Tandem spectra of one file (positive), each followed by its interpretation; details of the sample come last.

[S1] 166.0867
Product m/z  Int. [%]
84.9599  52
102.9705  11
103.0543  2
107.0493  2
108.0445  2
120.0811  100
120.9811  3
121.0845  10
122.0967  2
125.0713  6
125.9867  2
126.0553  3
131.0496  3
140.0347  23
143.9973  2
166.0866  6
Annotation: Composition C9H12NO2+; not identified further. May be an in-source fragment. Estimated probability 1.00. Elutes at 0.8 min.
Fragment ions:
  120.0811 C8H10N+ (CH2O2 lost)
  166.0866 C9H12NO2+ precursor

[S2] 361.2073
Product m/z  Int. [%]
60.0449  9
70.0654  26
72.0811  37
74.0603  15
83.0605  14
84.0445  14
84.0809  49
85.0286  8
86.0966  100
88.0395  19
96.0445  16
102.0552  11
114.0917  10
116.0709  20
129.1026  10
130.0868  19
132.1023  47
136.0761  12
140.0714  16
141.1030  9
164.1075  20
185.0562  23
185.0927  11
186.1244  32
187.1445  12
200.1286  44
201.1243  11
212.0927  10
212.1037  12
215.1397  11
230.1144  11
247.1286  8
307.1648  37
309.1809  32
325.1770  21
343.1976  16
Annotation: C15H29N4O6+; most likely C15H28N4O6 as [M+H]+. No structure assigned. Estimated probability 0.94. Elutes at 0.9 min.
Fragment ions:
  60.0449 C2H6NO+
  70.0654 C4H8N+
  72.0811 C4H10N+
  74.0603 C3H8NO+
  83.0605 C4H7N2+
  84.0445 C4H6NO+
  84.0809 C5H10N+
  85.0286 C4H5O2+
  86.0966 C5H12N+
  88.0395 C3H6NO2+
  96.0445 C5H6NO+
  102.0552 C4H8NO2+
  114.0917 C6H12NO+
  116.0709 C5H10NO2+
  129.1026 C6H13N2O+
  130.0868 C6H12NO2+
  132.1023 C6H14NO2+
  136.0761 C8H10NO+
  140.0714 C7H10NO2+
  141.1030 C7H13N2O+
  164.1075 C10H14NO+ (C5H15N3O5 lost)
  185.0562 C7H9N2O4+ (C8H20N2O2 lost)
  185.0927 C8H13N2O3+ (C7H16N2O3 lost)
  186.1244 C8H16N3O2+ (C7H13NO4 lost)
  187.1445 C9H19N2O2+ (C6H10N2O4 lost)
  200.1286 C10H18NO3+ (C5H11N3O3 lost)
  201.1243 C9H17N2O3+ (C6H12N2O3 lost)
  212.0927 C10H14NO4+ (C5H15N3O2 lost)
  212.1037 C9H14N3O3+ (C6H15NO3 lost)
  215.1397 C10H19N2O3+ (C5H10N2O3 lost)
  230.1144 C9H16N3O4+ (C6H13NO2 lost)
  247.1286 C10H19N2O5+ (C5H10N2O lost)
  343.1976 C15H27N4O5+ (H2O lost)

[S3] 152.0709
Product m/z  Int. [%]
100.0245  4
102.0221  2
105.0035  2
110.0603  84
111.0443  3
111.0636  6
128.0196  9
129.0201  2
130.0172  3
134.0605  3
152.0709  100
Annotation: Acetaminophen, CC(=O)Nc1ccc(O)cc1; C8H9NO2, [M+H]+. No standard was run. Likely class: Phenols. Estimated probability 0.95. Elutes at 1.1 min.
Structure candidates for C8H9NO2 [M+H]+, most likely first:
  Acetaminophen, CC(=O)Nc1ccc(O)cc1 0.95
  something else 0.05
Fragment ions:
  110.0603 C6H8NO+ (C2H2O lost)
  152.0709 C8H10NO2+ precursor

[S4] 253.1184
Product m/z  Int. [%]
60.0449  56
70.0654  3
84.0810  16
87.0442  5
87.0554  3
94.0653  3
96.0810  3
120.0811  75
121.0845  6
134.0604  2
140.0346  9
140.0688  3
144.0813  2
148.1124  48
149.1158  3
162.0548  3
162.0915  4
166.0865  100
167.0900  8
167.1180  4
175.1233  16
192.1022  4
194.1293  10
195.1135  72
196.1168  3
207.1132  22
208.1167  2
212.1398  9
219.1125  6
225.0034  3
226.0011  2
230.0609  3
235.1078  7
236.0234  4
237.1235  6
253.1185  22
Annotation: C12H16N2O4, [M+H]+: Ser-phe or an isomer (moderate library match). c1ccccc1CC(NC(=O)C(N)CO)C(=O)O. (Organic acids and derivatives / Carboxylic acids and derivatives). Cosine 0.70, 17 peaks. Elutes at 0.8 min.
Fragment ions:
  60.0449 C2H6NO+ (C10H11NO3 lost)
  70.0654 C4H8N+ (C8H9NO4 lost)
  84.0810 C5H10N+ (C7H7NO4 lost)
  87.0554 C3H7N2O+ (C9H10O3 lost)
  120.0811 C8H10N+ (C4H7NO4 lost)
  144.0813 C10H10N+ (C2H7NO4 lost)
  162.0915 C10H12NO+ (C2H5NO3 lost)
  166.0865 C9H12NO2+ (C3H5NO2 lost)
  195.1135 C10H15N2O2+ (C2H2O2 lost)
  207.1132 C11H15N2O2+ (CH2O2 lost)
  235.1078 C12H15N2O3+ (H2O lost)
  253.1185 C12H17N2O4+ precursor

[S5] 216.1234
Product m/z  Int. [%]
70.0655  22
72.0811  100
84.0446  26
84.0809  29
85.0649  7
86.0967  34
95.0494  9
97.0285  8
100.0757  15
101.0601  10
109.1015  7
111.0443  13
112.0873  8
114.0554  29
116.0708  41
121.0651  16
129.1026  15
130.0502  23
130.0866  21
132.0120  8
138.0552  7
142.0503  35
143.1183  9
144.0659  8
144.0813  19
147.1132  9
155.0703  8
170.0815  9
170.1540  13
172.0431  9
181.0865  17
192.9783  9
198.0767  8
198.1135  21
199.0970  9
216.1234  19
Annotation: C10H18NO4+; most likely C10H17NO4 as [M+H]+. No structure assigned. Estimated probability 0.97. Elutes at 0.9 min.
Fragment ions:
  70.0655 C4H8N+ (C6H10O4 lost)
  72.0811 C4H10N+ (C6H8O4 lost)
  84.0446 C4H6NO+ (C6H12O3 lost)
  84.0809 C5H10N+ (C5H8O4 lost)
  85.0649 C5H9O+ (C5H9NO3 lost)
  86.0967 C5H12N+ (C5H6O4 lost)
  95.0494 C6H7O+ (C4H11NO3 lost)
  97.0285 C5H5O2+ (C5H13NO2 lost)
  100.0757 C5H10NO+ (C5H8O3 lost)
  101.0601 C5H9O2+ (C5H9NO2 lost)
  109.1015 C8H13+ (C2H5NO4 lost)
  111.0443 C6H7O2+ (C4H11NO2 lost)
  114.0554 C5H8NO2+ (C5H10O2 lost)
  116.0708 C5H10NO2+ (C5H8O2 lost)
  121.0651 C8H9O+ (C2H9NO3 lost)
  130.0502 C5H8NO3+ (C5H10O lost)
  130.0866 C6H12NO2+ (C4H6O2 lost)
  138.0552 C7H8NO2+ (C3H10O2 lost)
  142.0503 C6H8NO3+ (C4H10O lost)
  144.0659 C6H10NO3+ (C4H8O lost)
  144.0813 C10H10N+ (H8O4 lost)
  155.0703 C8H11O3+ (C2H7NO lost)
  170.0815 C8H12NO3+ (C2H6O lost)
  181.0865 C10H13O3+ (H2O + NH3 lost)
  198.1135 C10H16NO3+ (H2O lost)
  199.0970 C10H15O4+ (NH3 lost)
  216.1234 C10H18NO4+ precursor

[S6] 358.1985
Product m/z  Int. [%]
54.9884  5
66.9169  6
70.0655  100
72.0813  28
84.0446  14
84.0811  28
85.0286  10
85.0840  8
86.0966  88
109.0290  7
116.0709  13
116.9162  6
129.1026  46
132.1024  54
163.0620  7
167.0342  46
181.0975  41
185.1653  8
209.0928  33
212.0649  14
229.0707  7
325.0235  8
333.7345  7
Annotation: C16H28N3O6+; most likely C16H27N3O6 as [M+H]+. No structure assigned. Estimated probability 0.95. Elutes at 1.1 min.
Structure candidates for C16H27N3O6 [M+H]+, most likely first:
  Glu-Pro-Ile, CCC(C)C(NC(=O)C1CCCN1C(=O)C(N)CCC(=O)O)C(=O)O 0.15
  Glu-Pro-Leu, CC(C)CC(NC(=O)C1CCCN1C(=O)C(N)CCC(=O)O)C(=O)O 0.08
  Glu-Ile-Pro, CCC(C)C(NC(=O)C(N)CCC(=O)O)C(=O)N1CCCC1C(=O)O 0.06
  something else 0.71
Fragment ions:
  70.0655 C4H8N+
  72.0813 C4H10N+
  84.0446 C4H6NO+
  84.0811 C5H10N+
  85.0286 C4H5O2+
  86.0966 C5H12N+
  109.0290 C6H5O2+
  116.0709 C5H10NO2+
  129.1026 C6H13N2O+
  132.1024 C6H14NO2+
  167.0342 C8H7O4+ (C8H21N3O2 lost)
  181.0975 C9H13N2O2+ (C7H15NO4 lost)
  185.1653 C10H21N2O+ (C6H7NO5 lost)
  209.0928 C10H13N2O3+ (C6H15NO3 lost)
  229.0707 C10H13O6+ (C6H15N3 lost)

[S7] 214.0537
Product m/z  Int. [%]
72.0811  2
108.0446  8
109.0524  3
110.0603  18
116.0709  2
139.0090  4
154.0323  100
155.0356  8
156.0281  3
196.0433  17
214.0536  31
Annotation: Composition C9H12NO3S+; not identified further. Estimated probability 0.96. Elutes at 1.0 min.
Fragment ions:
  108.0446 C6H6NO+ (C3H6O2S lost)
  110.0603 C6H8NO+ (C3H4O2S lost)
  154.0323 C7H8NOS+ (C2H4O2 lost)
  196.0433 C9H10NO2S+ (H2O lost)
  214.0536 C9H12NO3S+ precursor

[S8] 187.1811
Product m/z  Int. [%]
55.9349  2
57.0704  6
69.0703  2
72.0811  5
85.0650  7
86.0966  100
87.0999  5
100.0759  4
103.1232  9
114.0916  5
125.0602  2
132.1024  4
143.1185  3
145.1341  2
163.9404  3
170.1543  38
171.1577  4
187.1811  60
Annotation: C10H23N2O+; most likely C10H22N2O as [M+H]+. No structure assigned. Estimated probability 0.98. Elutes at 0.9 min.
Structure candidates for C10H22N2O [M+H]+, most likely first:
  C5:0 Cadaverine, CCCCC(=O)NCCCCCN (in silico) 0.06
  N-(5-aminopentyl)-3-methylbutanamide, CC(C)CC(=O)NCCCCCN (in silico) 0.05
  something else 0.89
Fragment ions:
  57.0704 C4H9+ (C6H14N2O lost)
  72.0811 C4H10N+ (C6H13NO lost)
  85.0650 C5H9O+ (C5H14N2 lost)
  86.0966 C5H12N+ (C5H11NO lost)
  103.1232 C5H15N2+ (C5H8O lost)
  114.0916 C6H12NO+ (C4H11N lost)
  170.1543 C10H20NO+ (NH3 lost)
  187.1811 C10H23N2O+ precursor

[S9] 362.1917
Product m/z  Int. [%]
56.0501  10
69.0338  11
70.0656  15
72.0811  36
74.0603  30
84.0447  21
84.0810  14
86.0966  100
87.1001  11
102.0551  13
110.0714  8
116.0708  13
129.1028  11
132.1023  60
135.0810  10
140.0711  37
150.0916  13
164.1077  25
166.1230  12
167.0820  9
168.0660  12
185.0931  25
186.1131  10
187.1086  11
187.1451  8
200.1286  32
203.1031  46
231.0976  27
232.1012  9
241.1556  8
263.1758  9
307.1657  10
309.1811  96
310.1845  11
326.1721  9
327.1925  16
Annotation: C15H28N3O7+; most likely C15H27N3O7 as [M+H]+. No structure assigned. Estimated probability 0.95. Elutes at 1.0 min.
Fragment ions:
  56.0501 C3H6N+
  69.0338 C4H5O+
  70.0656 C4H8N+
  72.0811 C4H10N+
  74.0603 C3H8NO+
  84.0447 C4H6NO+
  84.0810 C5H10N+
  86.0966 C5H12N+
  102.0551 C4H8NO2+
  110.0714 C5H8N3+
  116.0708 C5H10NO2+
  129.1028 C6H13N2O+
  132.1023 C6H14NO2+
  135.0810 C9H11O+
  140.0711 C7H10NO2+
  150.0916 C9H12NO+
  164.1077 C10H14NO+ (C5H14N2O6 lost)
  166.1230 C10H16NO+ (C5H12N2O6 lost)
  167.0820 C8H11N2O2+ (C7H17NO5 lost)
  168.0660 C8H10NO3+ (C7H18N2O4 lost)
  185.0931 C8H13N2O3+ (C7H15NO4 lost)
  186.1131 C9H16NO3+ (C6H12N2O4 lost)
  187.1086 C8H15N2O3+ (C7H13NO4 lost)
  187.1451 C9H19N2O2+ (C6H9NO5 lost)
  200.1286 C10H18NO3+ (C5H10N2O4 lost)
  203.1031 C8H15N2O4+ (C7H13NO3 lost)
  231.0976 C9H15N2O5+ (C6H13NO2 lost)
  241.1556 C12H21N2O3+ (C3H7NO4 lost)
  326.1721 C15H24N3O5+ (2 H2O lost)

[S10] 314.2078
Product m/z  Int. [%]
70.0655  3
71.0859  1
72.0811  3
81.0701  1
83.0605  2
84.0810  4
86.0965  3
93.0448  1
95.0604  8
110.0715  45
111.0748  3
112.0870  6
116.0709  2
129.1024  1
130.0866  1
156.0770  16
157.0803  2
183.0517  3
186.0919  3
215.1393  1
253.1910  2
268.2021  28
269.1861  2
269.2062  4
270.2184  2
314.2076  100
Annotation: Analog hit: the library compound | CCCCCCCCC(=O)NC(Cc1c[nH]cn1)C(=O)O | [M+H]+ | delta +18.0106 | +H2O. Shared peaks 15, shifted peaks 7. That gives C15H28N3O4+. Reads as water added: a hydrated form, or a less dehydrated ion of the same compound. The scaffold is a hypothesis. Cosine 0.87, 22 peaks. Elutes at 1.0 min.
Fragment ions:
  70.0655 C4H8N+
  72.0811 C4H10N+
  81.0701 C6H9+
  83.0605 C4H7N2+
  84.0810 C5H10N+
  86.0965 C5H12N+
  93.0448 C5H5N2+
  95.0604 C5H7N2+
  110.0715 C5H8N3+
  112.0870 C5H10N3+
  116.0709 C5H10NO2+ (C10H18N2O2 lost)
  129.1024 C6H13N2O+ (C9H15NO3 lost)
  156.0770 C6H10N3O2+ (C9H18O2 lost)
  253.1910 C14H25N2O2+ (CH3NO2 lost)
  268.2021 C14H26N3O2+ (CH2O2 lost)
  269.1861 C14H25N2O3+ (CH3NO lost)
  270.2184 C14H28N3O2+ (CO2 lost)
  314.2076 C15H28N3O4+ precursor

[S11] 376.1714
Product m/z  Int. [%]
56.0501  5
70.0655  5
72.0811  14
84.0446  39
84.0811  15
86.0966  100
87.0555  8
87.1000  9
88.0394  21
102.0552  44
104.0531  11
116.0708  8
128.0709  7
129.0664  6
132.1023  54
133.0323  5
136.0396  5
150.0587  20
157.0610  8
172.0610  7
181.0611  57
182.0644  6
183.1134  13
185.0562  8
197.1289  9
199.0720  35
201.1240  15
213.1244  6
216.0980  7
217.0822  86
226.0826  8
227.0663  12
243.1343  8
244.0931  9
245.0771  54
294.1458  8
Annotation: C15H26N3O8+; most likely C15H25N3O8 as [M+H]+. No structure assigned. Likely class: Polypeptides. Estimated probability 0.97. Elutes at 0.9 min.
Structure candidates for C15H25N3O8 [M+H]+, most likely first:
  Asp-Glu-Leu, CC(C)CC(NC(=O)C(CCC(=O)O)NC(=O)C(N)CC(=O)O)C(=O)O 0.10
  Asp-Glu-Ile, CCC(C)C(NC(=O)C(CCC(=O)O)NC(=O)C(N)CC(=O)O)C(=O)O 0.07
  Glu-Asp-Ile, CCC(C)C(NC(=O)C(CC(=O)O)NC(=O)C(N)CCC(=O)O)C(=O)O 0.04
  something else 0.79
Fragment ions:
  56.0501 C3H6N+
  70.0655 C4H8N+
  72.0811 C4H10N+
  84.0446 C4H6NO+
  84.0811 C5H10N+
  86.0966 C5H12N+
  87.0555 C3H7N2O+
  88.0394 C3H6NO2+
  102.0552 C4H8NO2+
  116.0708 C5H10NO2+
  128.0709 C6H10NO2+
  129.0664 C5H9N2O2+
  132.1023 C6H14NO2+
  136.0396 C7H6NO2+
  157.0610 C6H9N2O3+
  172.0610 C7H10NO4+
  181.0611 C8H9N2O3+ (C7H17NO5 lost)
  183.1134 C9H15N2O2+ (C6H11NO6 lost)
  185.0562 C7H9N2O4+ (C8H17NO4 lost)
  197.1289 C10H17N2O2+ (C5H9NO6 lost)
  199.0720 C8H11N2O4+ (C7H15NO4 lost)
  201.1240 C9H17N2O3+ (C6H9NO5 lost)
  213.1244 C10H17N2O3+ (C5H9NO5 lost)
  216.0980 C8H14N3O4+ (C7H12O4 lost)
  217.0822 C8H13N2O5+ (C7H13NO3 lost)
  226.0826 C9H12N3O4+ (C6H14O4 lost)
  227.0663 C9H11N2O5+ (C6H15NO3 lost)
  243.1343 C11H19N2O4+ (C4H7NO4 lost)
  244.0931 C9H14N3O5+ (C6H12O3 lost)
  245.0771 C9H13N2O6+ (C6H13NO2 lost)
  294.1458 C14H20N3O4+ (CH6O4 lost)

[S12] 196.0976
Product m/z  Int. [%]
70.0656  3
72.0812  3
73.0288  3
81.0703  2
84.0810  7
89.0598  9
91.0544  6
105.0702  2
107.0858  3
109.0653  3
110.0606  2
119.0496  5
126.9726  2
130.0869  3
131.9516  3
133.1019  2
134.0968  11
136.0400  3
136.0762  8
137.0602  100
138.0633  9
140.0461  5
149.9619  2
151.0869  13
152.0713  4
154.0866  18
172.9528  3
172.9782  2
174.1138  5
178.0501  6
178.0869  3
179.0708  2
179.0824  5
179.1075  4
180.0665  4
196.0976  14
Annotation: C10H13NO3, [M+H]+: N-Acetyldopamine or an isomer (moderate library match). CC(=O)NCCc1ccc(O)c(O)c1. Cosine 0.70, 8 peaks. Elutes at 1.0 min.
Fragment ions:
  89.0598 C4H9O2+ (C6H5NO lost)
  91.0544 C7H7+ (C3H7NO3 lost)
  109.0653 C7H9O+ (C3H5NO2 lost)
  119.0496 C8H7O+ (C2H7NO2 lost)
  137.0602 C8H9O2+ (C2H5NO lost)
  154.0866 C8H12NO2+ (C2H2O lost)
  179.0708 C10H11O3+ (NH3 lost)
  196.0976 C10H14NO3+ precursor

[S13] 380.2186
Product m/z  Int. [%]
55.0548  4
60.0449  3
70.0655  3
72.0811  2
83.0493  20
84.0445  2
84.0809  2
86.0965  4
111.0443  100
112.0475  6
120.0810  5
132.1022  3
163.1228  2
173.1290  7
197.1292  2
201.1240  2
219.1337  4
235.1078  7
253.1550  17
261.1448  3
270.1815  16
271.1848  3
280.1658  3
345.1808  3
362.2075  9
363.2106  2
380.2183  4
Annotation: Level 4: C19H29N3O5 | [M+H]+. Elutes at 1.1 min.
Fragment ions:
  83.0493 C5H7O+
  111.0443 C6H7O2+
  120.0810 C8H10N+
  173.1290 C8H17N2O2+
  235.1078 C12H15N2O3+ (C7H15NO2 lost)
  253.1550 C13H21N2O3+ (C6H9NO2 lost)
  270.1815 C13H24N3O3+ (C6H6O2 lost)
  362.2075 C19H28N3O4+ (H2O lost)
  380.2183 C19H30N3O5+ precursor

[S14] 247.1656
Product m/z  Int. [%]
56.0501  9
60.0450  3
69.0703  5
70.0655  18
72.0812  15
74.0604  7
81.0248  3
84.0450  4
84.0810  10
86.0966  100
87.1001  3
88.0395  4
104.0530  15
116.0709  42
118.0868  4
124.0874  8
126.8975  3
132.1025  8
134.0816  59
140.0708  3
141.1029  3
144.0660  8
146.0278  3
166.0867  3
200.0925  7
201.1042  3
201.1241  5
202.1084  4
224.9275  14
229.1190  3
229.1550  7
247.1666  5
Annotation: Composition C11H23N2O4+; not identified further. Likely class: Carboxylic acids and derivatives. Estimated probability 1.00. Elutes at 0.9 min.
Fragment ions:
  56.0501 C3H6N+ (C8H17NO4 lost)
  69.0703 C5H9+ (C6H14N2O4 lost)
  70.0655 C4H8N+ (C7H15NO4 lost)
  72.0812 C4H10N+ (C7H13NO4 lost)
  74.0604 C3H8NO+ (C8H15NO3 lost)
  84.0450 C4H6NO+ (C7H17NO3 lost)
  84.0810 C5H10N+ (C6H13NO4 lost)
  86.0966 C5H12N+ (C6H11NO4 lost)
  116.0709 C5H10NO2+ (C6H13NO2 lost)
  118.0868 C5H12NO2+ (C6H11NO2 lost)
  132.1025 C6H14NO2+ (C5H9NO2 lost)
  134.0816 C5H12NO3+ (C6H11NO lost)
  144.0660 C6H10NO3+ (C5H13NO lost)
  201.1241 C9H17N2O3+ (C2H6O lost)
  229.1550 C11H21N2O3+ (H2O lost)
  247.1666 C11H23N2O4+ precursor

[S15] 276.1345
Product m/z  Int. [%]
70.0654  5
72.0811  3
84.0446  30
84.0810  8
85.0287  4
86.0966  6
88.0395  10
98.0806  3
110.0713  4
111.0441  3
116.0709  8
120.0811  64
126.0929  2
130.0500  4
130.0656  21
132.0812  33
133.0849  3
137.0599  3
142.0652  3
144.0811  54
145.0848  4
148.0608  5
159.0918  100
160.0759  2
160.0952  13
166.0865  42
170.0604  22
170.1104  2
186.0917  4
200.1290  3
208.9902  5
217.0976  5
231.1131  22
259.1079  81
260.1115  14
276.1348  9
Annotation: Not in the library, but it fragments like Trp-Phe (NC(Cc1c[nH]c2ccccc12)C(=O)NC(Cc1ccccc1)C(=O)O) offset by -76.0313 = -C6H4. (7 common, 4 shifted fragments) Likely C14H17N3O3, observed as [M+H]+. Treat the relationship as a lead only. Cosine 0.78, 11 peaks. Elutes at 1.2 min.
Fragment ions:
  84.0446 C4H6NO+ (C10H12N2O2 lost)
  120.0811 C8H10N+ (C6H8N2O3 lost)
  130.0656 C9H8N+ (C5H10N2O3 lost)
  132.0812 C9H10N+ (C5H8N2O3 lost)
  142.0652 C10H8N+ (C4H10N2O3 lost)
  144.0811 C10H10N+ (C4H8N2O3 lost)
  159.0918 C10H11N2+ (C4H7NO3 lost)
  160.0759 C10H10NO+ (C4H8N2O2 lost)
  166.0865 C9H12NO2+ (C5H6N2O lost)
  170.0604 C11H8NO+ (C3H10N2O2 lost)
  217.0976 C12H13N2O2+ (C2H5NO lost)
  231.1131 C13H15N2O2+ (CH3NO lost)
  259.1079 C14H15N2O3+ (NH3 lost)
  276.1348 C14H18N3O3+ precursor

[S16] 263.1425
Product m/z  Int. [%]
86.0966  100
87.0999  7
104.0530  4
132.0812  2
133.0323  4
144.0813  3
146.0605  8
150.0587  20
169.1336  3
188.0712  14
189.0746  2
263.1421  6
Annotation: Putatively H-Ile-Met-OH (C11H22N2O3S, [M+H]+): CCC(C)C(N)C(=O)NC(CCSC)C(=O)O Could also be Leu-met (CSCCC(NC(=O)C(N)CC(C)C)C(=O)O). Compound class: Carboxylic acids and derivatives. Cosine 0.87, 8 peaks. Elutes at 1.2 min.
Fragment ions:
  86.0966 C5H12N+ (C6H11NO3S lost)
  104.0530 C4H10NS+ (C7H13NO3 lost)
  133.0323 C5H9O2S+ (C6H14N2O lost)
  150.0587 C5H12NO2S+ (C6H11NO lost)
  169.1336 C9H17N2O+ (C2H6O2S lost)
  263.1421 C11H23N2O3S+ precursor

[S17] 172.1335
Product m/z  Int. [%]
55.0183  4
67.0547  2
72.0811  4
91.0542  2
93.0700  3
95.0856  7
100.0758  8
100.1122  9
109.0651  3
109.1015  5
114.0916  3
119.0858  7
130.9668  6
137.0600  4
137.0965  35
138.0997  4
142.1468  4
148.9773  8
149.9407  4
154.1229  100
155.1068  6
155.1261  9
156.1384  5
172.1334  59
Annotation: Formula C9H17NO2, ion [M+H]+. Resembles gabapentin (NCC1(CC(=O)O)CCCCC1) but not peak for peak; possibly an isomer. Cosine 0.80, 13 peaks. Elutes at 1.1 min.
Fragment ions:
  55.0183 C3H3O+ (C6H15NO lost)
  67.0547 C5H7+ (C4H11NO2 lost)
  91.0542 C7H7+ (C2H11NO2 lost)
  93.0700 C7H9+ (C2H9NO2 lost)
  95.0856 C7H11+ (C2H7NO2 lost)
  109.1015 C8H13+ (CH5NO2 lost)
  119.0858 C9H11+ (2 H2O + NH3 lost)
  137.0965 C9H13O+ (H2O + NH3 lost)
  154.1229 C9H16NO+ (H2O lost)
  155.1068 C9H15O2+ (NH3 lost)
  172.1334 C9H18NO2+ precursor

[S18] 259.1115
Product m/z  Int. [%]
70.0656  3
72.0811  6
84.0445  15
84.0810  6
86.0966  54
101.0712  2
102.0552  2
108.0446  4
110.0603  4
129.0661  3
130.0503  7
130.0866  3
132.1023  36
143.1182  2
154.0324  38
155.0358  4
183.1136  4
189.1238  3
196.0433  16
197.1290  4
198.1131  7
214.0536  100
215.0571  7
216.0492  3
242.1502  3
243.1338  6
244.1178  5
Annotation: Composition C11H19N2O3S+; not identified further. Estimated probability 0.98. Elutes at 1.0 min.
Fragment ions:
  72.0811 C4H10N+ (C7H9NO3S lost)
  84.0445 C4H6NO+ (C7H13NO2S lost)
  84.0810 C5H10N+ (C6H9NO3S lost)
  86.0966 C5H12N+ (C6H7NO3S lost)
  130.0503 C5H8NO3+ (C6H11NS lost)
  132.1023 C6H14NO2+ (C5H5NOS lost)
  154.0324 C7H8NOS+ (C4H11NO2 lost)
  196.0433 C9H10NO2S+ (C2H9NO lost)
  197.1290 C10H17N2O2+ (CH2OS lost)
  198.1131 C10H16NO3+ (CH3NS lost)
  214.0536 C9H12NO3S+ (C2H7N lost)

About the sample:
Sample origin: Homo sapiens
Mass spectrometer: Q Exactive
Preparation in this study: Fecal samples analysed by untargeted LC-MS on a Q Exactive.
Material: feces
Clinical group: inflammatory bowel disease
Dataset: IBD Stool Samples Metabolomics
MassIVE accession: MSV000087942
